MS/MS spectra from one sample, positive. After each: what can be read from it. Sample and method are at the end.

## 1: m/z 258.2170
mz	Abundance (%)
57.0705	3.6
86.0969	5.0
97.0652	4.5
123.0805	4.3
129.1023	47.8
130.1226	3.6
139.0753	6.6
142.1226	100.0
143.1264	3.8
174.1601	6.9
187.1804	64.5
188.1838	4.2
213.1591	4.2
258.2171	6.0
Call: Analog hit: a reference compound | CC=C(C)C(=O)NCCCNCCCCNC=O | [M+H]+ | delta +2.0157 | +H2. So [M+H]+ of C13H27N3O2. Probably two more hydrogens (a reduced form); the site is not known. The link is tentative. RT = 8.6 min.
Annotated peaks: 258.2171 = C13H28N3O2+ precursor; 187.1804 = C10H23N2O+; 174.1601 = C8H20N3O+; 142.1226 = C8H16NO+; 130.1226 = C7H16NO+; 129.1023 = C6H13N2O+

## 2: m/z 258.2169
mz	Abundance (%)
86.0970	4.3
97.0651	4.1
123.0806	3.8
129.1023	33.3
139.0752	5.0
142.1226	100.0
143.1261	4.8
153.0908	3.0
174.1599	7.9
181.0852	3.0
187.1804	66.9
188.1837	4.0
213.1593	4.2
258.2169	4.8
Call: Level 3: related to the [M+H]+ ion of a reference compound, CC=C(C)C(=O)NCCCNCCCCNC=O, with +H2 (+2.0157 Da). That gives C13H27N3O2 ([M+H]+). Treat the relationship as a lead only. RT = 8.6 min.
Annotated peaks: 258.2169 = C13H28N3O2+ precursor; 213.1593 = C11H21N2O2+; 187.1804 = C10H23N2O+; 174.1599 = C8H20N3O+; 142.1226 = C8H16NO+; 129.1023 = C6H13N2O+

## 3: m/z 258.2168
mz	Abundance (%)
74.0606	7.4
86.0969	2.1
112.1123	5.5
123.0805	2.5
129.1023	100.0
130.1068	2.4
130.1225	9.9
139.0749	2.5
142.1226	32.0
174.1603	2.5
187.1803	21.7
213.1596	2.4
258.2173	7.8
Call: Level 3: related to the [M+H]+ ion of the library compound, CC=C(C)C(=O)NCCCNCCCCNC=O, with +H2 (+2.0157 Da). Formula C13H27N3O2, [M+H]+. Most simply two more hydrogens (a reduced form), position undetermined. The formula is firmer than the structure. RT = 8.7 min.
Annotated peaks: 258.2173 = C13H28N3O2+ precursor; 213.1596 = C11H21N2O2+; 187.1803 = C10H23N2O+; 174.1603 = C8H20N3O+; 142.1226 = C8H16NO+; 130.1225 = C7H16NO+; 129.1023 = C6H13N2O+; 112.1123 = C7H14N+

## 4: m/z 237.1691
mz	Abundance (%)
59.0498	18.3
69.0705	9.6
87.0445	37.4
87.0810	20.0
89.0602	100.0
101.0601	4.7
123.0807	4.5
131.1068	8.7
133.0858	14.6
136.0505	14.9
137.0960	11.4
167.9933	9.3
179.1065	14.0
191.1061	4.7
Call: Ion C11H25O5+, likely [M+H]+ of C11H24O5; structure open. RT = 8.6 min.
Annotated peaks: 137.0960 = C9H13O+; 133.0858 = C6H13O3+; 131.1068 = C7H15O2+; 123.0807 = C8H11O+; 101.0601 = C5H9O2+; 89.0602 = C4H9O2+; 87.0810 = C5H11O+; 87.0445 = C4H7O2+; 69.0705 = C5H9+; 59.0498 = C3H7O+
Structure candidates for C11H24O5 [M+H]+, most likely first: 2-[2-[2-(2-propoxyethoxy)ethoxy]ethoxy]ethanol, CCCOCCOCCOCCOCCO 49%; 2-[2-[2-(2-propan-2-yloxyethoxy)ethoxy]ethoxy]ethanol, CC(C)OCCOCCOCCOCCO 3%; none of these 48%

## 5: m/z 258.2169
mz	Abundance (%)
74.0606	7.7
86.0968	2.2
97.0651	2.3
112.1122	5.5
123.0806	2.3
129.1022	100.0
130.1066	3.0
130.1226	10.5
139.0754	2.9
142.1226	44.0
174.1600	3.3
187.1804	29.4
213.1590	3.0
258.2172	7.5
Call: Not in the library, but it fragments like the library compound (CC=C(C)C(=O)NCCCNCCCCNC=O) offset by +2.0157 = +H2. That gives C13H27N3O2 ([M+H]+). Suggests two more hydrogens (a reduced form). The link is tentative. RT = 8.7 min.
Annotated peaks: 258.2172 = C13H28N3O2+ precursor; 187.1804 = C10H23N2O+; 174.1600 = C8H20N3O+; 142.1226 = C8H16NO+; 130.1226 = C7H16NO+; 129.1022 = C6H13N2O+; 112.1122 = C7H14N+

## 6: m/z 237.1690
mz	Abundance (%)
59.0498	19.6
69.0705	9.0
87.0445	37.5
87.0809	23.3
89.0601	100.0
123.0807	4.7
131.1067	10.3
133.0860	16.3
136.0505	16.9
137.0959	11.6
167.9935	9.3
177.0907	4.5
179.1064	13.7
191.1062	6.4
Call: Ion C11H25O5+, likely [M+H]+ of C11H24O5; structure open. Class: Organooxygen compounds. RT = 8.6 min.
Annotated peaks: 137.0959 = C9H13O+; 133.0860 = C6H13O3+; 131.1067 = C7H15O2+; 123.0807 = C8H11O+; 89.0601 = C4H9O2+; 87.0809 = C5H11O+; 87.0445 = C4H7O2+; 69.0705 = C5H9+; 59.0498 = C3H7O+
Structure candidates for C11H24O5 [M+H]+, most likely first: 2-[2-[2-(2-propoxyethoxy)ethoxy]ethoxy]ethanol, CCCOCCOCCOCCOCCO 49%; 2-[2-[2-(2-propan-2-yloxyethoxy)ethoxy]ethoxy]ethanol, CC(C)OCCOCCOCCOCCO 3%; none of these 48%

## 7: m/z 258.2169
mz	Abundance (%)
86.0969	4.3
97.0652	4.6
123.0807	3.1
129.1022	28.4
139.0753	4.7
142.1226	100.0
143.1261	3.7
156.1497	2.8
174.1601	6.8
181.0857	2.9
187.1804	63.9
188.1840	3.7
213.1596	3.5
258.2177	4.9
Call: The ion is C13H28N3O2+. RT = 8.6 min.
Annotated peaks: 258.2177 = C13H28N3O2+ precursor; 187.1804 = C10H23N2O+; 174.1601 = C8H20N3O+; 142.1226 = C8H16NO+; 139.0753 = C8H11O2+; 129.1022 = C6H13N2O+; 97.0652 = C6H9O+; 86.0969 = C5H12N+

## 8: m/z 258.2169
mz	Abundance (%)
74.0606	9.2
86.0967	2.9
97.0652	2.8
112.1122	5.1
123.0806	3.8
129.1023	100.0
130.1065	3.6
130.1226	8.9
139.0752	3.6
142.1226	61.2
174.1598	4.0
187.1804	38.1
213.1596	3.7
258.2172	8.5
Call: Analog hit: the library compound | CC=C(C)C(=O)NCCCNCCCCNC=O | [M+H]+ | delta +2.0157 | +H2. Likely C13H27N3O2, observed as [M+H]+. Reads as two more hydrogens (a reduced form). Treat the relationship as a lead only. RT = 8.6 min.
Annotated peaks: 258.2172 = C13H28N3O2+ precursor; 213.1596 = C11H21N2O2+; 187.1804 = C10H23N2O+; 174.1598 = C8H20N3O+; 142.1226 = C8H16NO+; 130.1226 = C7H16NO+; 129.1023 = C6H13N2O+; 112.1122 = C7H14N+

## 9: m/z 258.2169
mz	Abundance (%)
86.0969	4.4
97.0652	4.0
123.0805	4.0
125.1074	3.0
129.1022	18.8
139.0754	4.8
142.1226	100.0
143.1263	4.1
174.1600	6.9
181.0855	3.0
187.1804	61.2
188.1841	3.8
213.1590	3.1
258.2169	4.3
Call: The ion is C13H28N3O2+. RT = 8.6 min.
Annotated peaks: 258.2169 = C13H28N3O2+ precursor; 187.1804 = C10H23N2O+; 174.1600 = C8H20N3O+; 142.1226 = C8H16NO+; 139.0754 = C8H11O2+; 129.1022 = C6H13N2O+; 123.0805 = C8H11O+; 86.0969 = C5H12N+

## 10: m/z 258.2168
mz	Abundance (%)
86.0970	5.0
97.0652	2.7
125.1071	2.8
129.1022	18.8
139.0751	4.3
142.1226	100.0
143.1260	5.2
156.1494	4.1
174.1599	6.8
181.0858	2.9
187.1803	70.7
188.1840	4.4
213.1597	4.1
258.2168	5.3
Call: The ion is C13H28N3O2+. RT = 8.5 min.
Annotated peaks: 258.2168 = C13H28N3O2+ precursor; 213.1597 = C11H21N2O2+; 187.1803 = C10H23N2O+; 174.1599 = C8H20N3O+; 156.1494 = C8H18N3+; 142.1226 = C8H16NO+; 139.0751 = C8H11O2+; 129.1022 = C6H13N2O+; 86.0970 = C5H12N+

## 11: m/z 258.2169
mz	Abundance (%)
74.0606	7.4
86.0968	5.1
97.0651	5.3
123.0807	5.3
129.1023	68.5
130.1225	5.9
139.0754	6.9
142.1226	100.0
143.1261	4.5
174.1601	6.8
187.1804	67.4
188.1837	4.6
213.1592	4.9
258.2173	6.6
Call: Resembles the [M+H]+ spectrum of a known compound (CC=C(C)C(=O)NCCCNCCCCNC=O, m/z 256.2020); the precursor differs by +H2. So [M+H]+ of C13H27N3O2. Suggests two more hydrogens (a reduced form). Treat the relationship as a lead only. RT = 8.6 min.
Annotated peaks: 258.2173 = C13H28N3O2+ precursor; 187.1804 = C10H23N2O+; 174.1601 = C8H20N3O+; 142.1226 = C8H16NO+; 130.1225 = C7H16NO+; 129.1023 = C6H13N2O+

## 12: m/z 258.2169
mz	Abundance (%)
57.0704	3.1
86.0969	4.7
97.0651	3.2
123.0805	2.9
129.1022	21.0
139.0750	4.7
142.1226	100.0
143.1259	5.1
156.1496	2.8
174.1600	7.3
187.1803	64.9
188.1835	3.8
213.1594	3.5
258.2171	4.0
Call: The ion is C13H28N3O2+. RT = 8.5 min.
Annotated peaks: 258.2171 = C13H28N3O2+ precursor; 187.1803 = C10H23N2O+; 174.1600 = C8H20N3O+; 142.1226 = C8H16NO+; 139.0750 = C8H11O2+; 129.1022 = C6H13N2O+; 86.0969 = C5H12N+

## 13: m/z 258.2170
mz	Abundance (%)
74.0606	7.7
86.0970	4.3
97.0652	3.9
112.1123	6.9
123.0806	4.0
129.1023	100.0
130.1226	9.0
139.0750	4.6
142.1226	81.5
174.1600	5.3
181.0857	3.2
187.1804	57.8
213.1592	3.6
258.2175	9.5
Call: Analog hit: a known compound | CC=C(C)C(=O)NCCCNCCCCNC=O | [M+H]+ | delta +2.0157 | +H2. Likely C13H27N3O2, observed as [M+H]+. Most simply two more hydrogens (a reduced form), position undetermined. The scaffold is a hypothesis. RT = 8.6 min.
Annotated peaks: 258.2175 = C13H28N3O2+ precursor; 187.1804 = C10H23N2O+; 174.1600 = C8H20N3O+; 142.1226 = C8H16NO+; 130.1226 = C7H16NO+; 129.1023 = C6H13N2O+; 112.1123 = C7H14N+

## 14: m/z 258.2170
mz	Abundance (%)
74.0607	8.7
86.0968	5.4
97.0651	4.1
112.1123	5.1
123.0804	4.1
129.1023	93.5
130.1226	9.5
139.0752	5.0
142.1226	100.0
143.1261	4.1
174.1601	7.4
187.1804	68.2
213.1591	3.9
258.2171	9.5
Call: Level 3: related to the [M+H]+ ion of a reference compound, CC=C(C)C(=O)NCCCNCCCCNC=O, with +H2 (+2.0157 Da). Ion C13H28N3O2+, neutral C13H27N3O2. Most simply two more hydrogens (a reduced form), position undetermined. Treat the relationship as a lead only. RT = 8.6 min.
Annotated peaks: 258.2171 = C13H28N3O2+ precursor; 187.1804 = C10H23N2O+; 174.1601 = C8H20N3O+; 142.1226 = C8H16NO+; 130.1226 = C7H16NO+; 129.1023 = C6H13N2O+; 112.1123 = C7H14N+

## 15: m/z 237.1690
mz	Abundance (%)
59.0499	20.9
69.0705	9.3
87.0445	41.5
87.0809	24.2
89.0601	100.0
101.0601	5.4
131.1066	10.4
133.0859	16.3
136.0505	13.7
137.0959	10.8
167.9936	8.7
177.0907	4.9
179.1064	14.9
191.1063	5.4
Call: Ion C11H25O5+, likely [M+H]+ of C11H24O5; structure open. RT = 8.6 min.
Annotated peaks: 137.0959 = C9H13O+; 133.0859 = C6H13O3+; 131.1066 = C7H15O2+; 101.0601 = C5H9O2+; 89.0601 = C4H9O2+; 87.0809 = C5H11O+; 87.0445 = C4H7O2+; 69.0705 = C5H9+; 59.0499 = C3H7O+
Structure candidates for C11H24O5 [M+H]+, most likely first: 2-[2-[2-(2-propoxyethoxy)ethoxy]ethoxy]ethanol, CCCOCCOCCOCCOCCO 49%; 2-[2-[2-(2-propan-2-yloxyethoxy)ethoxy]ethoxy]ethanol, CC(C)OCCOCCOCCOCCO 3%; none of these 48%

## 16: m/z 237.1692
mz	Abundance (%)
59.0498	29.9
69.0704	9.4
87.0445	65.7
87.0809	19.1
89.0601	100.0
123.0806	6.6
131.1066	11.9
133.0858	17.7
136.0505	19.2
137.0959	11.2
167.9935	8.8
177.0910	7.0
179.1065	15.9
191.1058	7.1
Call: Ion C11H25O5+, likely [M+H]+ of C11H24O5; structure open. RT = 8.6 min.
Annotated peaks: 137.0959 = C9H13O+; 133.0858 = C6H13O3+; 131.1066 = C7H15O2+; 123.0806 = C8H11O+; 89.0601 = C4H9O2+; 87.0809 = C5H11O+; 87.0445 = C4H7O2+; 69.0704 = C5H9+; 59.0498 = C3H7O+
Structure candidates for C11H24O5 [M+H]+, most likely first: 2-[2-[2-(2-propoxyethoxy)ethoxy]ethoxy]ethanol, CCCOCCOCCOCCOCCO 49%; 2-[2-[2-(2-propan-2-yloxyethoxy)ethoxy]ethoxy]ethanol, CC(C)OCCOCCOCCOCCO 3%; none of these 48%

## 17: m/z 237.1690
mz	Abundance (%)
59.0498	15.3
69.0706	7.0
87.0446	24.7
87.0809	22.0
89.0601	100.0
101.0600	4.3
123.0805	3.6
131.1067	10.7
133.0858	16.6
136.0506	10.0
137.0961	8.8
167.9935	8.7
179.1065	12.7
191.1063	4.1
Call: Ion C11H25O5+, likely [M+H]+ of C11H24O5; structure open. Class: Organooxygen compounds. RT = 8.5 min.
Annotated peaks: 137.0961 = C9H13O+; 133.0858 = C6H13O3+; 131.1067 = C7H15O2+; 101.0600 = C5H9O2+; 89.0601 = C4H9O2+; 87.0809 = C5H11O+; 87.0446 = C4H7O2+; 69.0706 = C5H9+; 59.0498 = C3H7O+
Structure candidates for C11H24O5 [M+H]+, most likely first: 2-[2-[2-(2-propoxyethoxy)ethoxy]ethoxy]ethanol, CCCOCCOCCOCCOCCO 49%; 2-[2-[2-(2-propan-2-yloxyethoxy)ethoxy]ethoxy]ethanol, CC(C)OCCOCCOCCOCCO 3%; none of these 48%

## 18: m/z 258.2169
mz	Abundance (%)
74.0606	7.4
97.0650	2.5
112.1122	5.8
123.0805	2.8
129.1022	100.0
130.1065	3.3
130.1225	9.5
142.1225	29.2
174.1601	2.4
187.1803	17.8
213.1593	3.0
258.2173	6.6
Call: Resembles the [M+H]+ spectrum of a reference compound (CC=C(C)C(=O)NCCCNCCCCNC=O, m/z 256.2020); the precursor differs by +H2. Ion C13H28N3O2+, neutral C13H27N3O2. Suggests two more hydrogens (a reduced form). The link is tentative. RT = 8.7 min.
Annotated peaks: 258.2173 = C13H28N3O2+ precursor; 213.1593 = C11H21N2O2+; 187.1803 = C10H23N2O+; 174.1601 = C8H20N3O+; 142.1225 = C8H16NO+; 130.1225 = C7H16NO+; 129.1022 = C6H13N2O+; 112.1122 = C7H14N+

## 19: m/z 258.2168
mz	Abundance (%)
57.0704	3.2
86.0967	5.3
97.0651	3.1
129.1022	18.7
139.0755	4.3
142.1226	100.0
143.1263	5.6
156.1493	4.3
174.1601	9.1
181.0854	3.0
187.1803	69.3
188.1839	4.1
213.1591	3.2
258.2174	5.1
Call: The ion is C13H28N3O2+. RT = 8.5 min.
Annotated peaks: 258.2174 = C13H28N3O2+ precursor; 187.1803 = C10H23N2O+; 174.1601 = C8H20N3O+; 156.1493 = C8H18N3+; 142.1226 = C8H16NO+; 139.0755 = C8H11O2+; 129.1022 = C6H13N2O+; 86.0967 = C5H12N+

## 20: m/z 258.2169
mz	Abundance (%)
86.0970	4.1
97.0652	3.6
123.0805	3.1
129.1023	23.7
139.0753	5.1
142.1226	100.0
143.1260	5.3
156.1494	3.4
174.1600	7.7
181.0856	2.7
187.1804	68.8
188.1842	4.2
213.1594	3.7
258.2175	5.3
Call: The ion is C13H28N3O2+. RT = 8.6 min.
Annotated peaks: 258.2175 = C13H28N3O2+ precursor; 187.1804 = C10H23N2O+; 174.1600 = C8H20N3O+; 142.1226 = C8H16NO+; 139.0753 = C8H11O2+; 129.1023 = C6H13N2O+; 86.0970 = C5H12N+

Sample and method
Source given for the study: environmental samples
Study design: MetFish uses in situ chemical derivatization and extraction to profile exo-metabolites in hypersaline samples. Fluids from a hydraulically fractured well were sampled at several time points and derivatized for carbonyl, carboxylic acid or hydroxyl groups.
Method: carboxylic derivatization
Title: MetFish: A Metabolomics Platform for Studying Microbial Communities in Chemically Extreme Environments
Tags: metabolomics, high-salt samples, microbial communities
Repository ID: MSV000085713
